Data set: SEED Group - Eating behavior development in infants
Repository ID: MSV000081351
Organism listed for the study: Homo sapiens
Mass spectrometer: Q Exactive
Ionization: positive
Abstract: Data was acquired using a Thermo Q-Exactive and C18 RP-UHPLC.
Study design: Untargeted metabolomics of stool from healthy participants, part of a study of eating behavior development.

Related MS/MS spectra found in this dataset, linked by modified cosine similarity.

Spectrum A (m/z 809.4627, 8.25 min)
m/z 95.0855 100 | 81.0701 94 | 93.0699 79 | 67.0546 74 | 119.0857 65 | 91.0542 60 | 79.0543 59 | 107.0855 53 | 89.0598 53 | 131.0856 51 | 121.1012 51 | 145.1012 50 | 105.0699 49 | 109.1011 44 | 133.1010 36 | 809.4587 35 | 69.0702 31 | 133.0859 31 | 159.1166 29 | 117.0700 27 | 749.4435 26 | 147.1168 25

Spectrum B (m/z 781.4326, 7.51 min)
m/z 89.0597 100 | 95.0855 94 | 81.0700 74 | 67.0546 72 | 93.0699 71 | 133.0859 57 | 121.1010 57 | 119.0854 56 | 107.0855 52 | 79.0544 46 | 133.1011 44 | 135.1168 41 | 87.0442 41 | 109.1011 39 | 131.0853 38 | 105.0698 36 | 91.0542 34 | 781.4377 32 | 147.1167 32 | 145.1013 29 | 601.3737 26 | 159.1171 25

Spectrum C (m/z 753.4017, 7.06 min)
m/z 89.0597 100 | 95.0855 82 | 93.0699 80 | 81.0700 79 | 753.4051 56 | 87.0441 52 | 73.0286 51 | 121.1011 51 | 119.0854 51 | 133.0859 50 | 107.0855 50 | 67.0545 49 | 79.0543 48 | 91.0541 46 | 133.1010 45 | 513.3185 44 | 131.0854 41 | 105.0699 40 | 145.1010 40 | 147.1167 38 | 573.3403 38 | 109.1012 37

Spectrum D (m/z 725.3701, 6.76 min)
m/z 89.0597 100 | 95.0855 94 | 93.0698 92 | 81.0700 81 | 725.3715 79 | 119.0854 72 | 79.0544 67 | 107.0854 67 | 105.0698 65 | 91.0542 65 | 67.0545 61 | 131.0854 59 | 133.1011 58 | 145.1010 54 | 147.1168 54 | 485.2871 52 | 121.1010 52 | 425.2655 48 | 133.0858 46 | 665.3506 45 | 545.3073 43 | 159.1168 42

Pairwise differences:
A - D: 84.0926 (+C6H12)
A - B: 28.0301 (+C2H4)
B - C: 28.0309 (+C2H4)

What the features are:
A: Fragment formulas: 95.0855 C7H11+, 93.0699 C7H9+, 81.0701 C6H9+. Level 3: C43H68O14 | [M+H]+ | Gymnemic acid II or isomer | CCC(C)C(=O)OC1C(O)C2(COC(C)=O)C(O)CC3(C)C(=CCC4C5(C)CCC(OC6OC(C(=O)O)C(O)C(O)C6O)C(C)(CO)C5CCC43C)C2CC1(C)C. (Lipids and lipid-like molecules / Prenol lipids)
D: Propagated from A (-C6H12): C37H56O14 as [M+H]+.
B: A -C2H4, so C41H64O14 as [M+H]+; structure inferred from the neighbour only.
C: Level 4: C39H60O14 | [M+H]+.
